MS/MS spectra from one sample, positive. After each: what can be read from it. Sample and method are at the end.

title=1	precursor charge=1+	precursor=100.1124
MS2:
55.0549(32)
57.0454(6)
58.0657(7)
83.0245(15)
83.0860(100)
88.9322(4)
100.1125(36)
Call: Main product ions: 83.0860 C6H11+, 58.0657 C3H8N+, 55.0549 C4H7+. Ion formula C6H14N+; adduct and structure open. Estimated probability 0.92. Retention 13.5 min.

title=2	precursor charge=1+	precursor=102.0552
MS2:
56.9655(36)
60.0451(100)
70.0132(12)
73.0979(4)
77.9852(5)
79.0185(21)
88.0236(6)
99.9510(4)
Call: Ion formula C4H8NO2+; adduct and structure open. Estimated probability 0.99. Retention 13.2 min.

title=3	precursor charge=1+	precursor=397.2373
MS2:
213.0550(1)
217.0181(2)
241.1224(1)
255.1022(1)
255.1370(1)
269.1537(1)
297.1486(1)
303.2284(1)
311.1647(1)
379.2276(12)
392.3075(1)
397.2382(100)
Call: Assigned ions: 379.2276 C25H31O3+, 311.1647 C20H23O3+, 255.1022 C16H15O3+. Tentative composition C25H33O4+. Estimated probability 0.87. Retention 13.4 min.

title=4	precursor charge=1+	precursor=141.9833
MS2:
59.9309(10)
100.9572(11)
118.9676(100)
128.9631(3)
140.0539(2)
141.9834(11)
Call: No annotation. Retention 13.5 min.

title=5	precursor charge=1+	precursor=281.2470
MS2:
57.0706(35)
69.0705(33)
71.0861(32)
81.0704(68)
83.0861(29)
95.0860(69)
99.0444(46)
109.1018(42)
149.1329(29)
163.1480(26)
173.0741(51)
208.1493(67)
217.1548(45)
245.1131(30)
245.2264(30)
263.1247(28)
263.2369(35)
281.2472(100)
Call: Fragments: 99.0444 C5H7O2+, 95.0860 C7H11+, 81.0704 C6H9+. Ion formula C18H33O2+; adduct and structure open. Estimated probability 1.00. Retention 13.5 min.

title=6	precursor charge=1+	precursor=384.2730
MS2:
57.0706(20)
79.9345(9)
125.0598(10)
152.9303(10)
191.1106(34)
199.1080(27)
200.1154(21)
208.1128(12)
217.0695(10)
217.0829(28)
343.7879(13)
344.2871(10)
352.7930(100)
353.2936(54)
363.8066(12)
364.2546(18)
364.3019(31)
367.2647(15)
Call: No confident match or formula. Retention 13.6 min.

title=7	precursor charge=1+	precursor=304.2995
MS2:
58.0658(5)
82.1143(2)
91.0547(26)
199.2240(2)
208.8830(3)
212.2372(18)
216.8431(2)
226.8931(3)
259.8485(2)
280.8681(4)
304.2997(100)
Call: Assigned ions: 212.2372 C14H30N+, 91.0547 C7H7+. Benzododecinium, CCCCCCCCCCCC[N+](C)(C)Cc1ccccc1 or a close isomer (C21H38N, [M]+). Estimated probability 0.93. Retention 13.5 min.
Structure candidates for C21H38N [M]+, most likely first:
- Benzododecinium, CCCCCCCCCCCC[N+](C)(C)Cc1ccccc1 93%
- other 7%

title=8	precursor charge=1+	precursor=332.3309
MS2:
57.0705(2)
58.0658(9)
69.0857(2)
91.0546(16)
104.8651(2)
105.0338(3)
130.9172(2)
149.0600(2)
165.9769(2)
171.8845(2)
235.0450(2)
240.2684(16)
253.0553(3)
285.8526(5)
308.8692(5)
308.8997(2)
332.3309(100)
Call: Assigned ions: 240.2684 C16H34N+, 91.0546 C7H7+. Benzyl-dimethyl-tetradecylammonium, CCCCCCCCCCCCCC[N+](C)(C)Cc1ccccc1 or a close isomer (C23H42N, [M]+). Estimated probability 0.95. Retention 13.3 min.
Structure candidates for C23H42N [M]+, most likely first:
- Benzyl-dimethyl-tetradecylammonium, CCCCCCCCCCCCCC[N+](C)(C)Cc1ccccc1 95%
- other 5%

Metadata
Instrument: Q Exactive
Method: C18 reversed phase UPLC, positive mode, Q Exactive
Run type: blank
Dataset: Massive Cotton pos gutcontent faeces
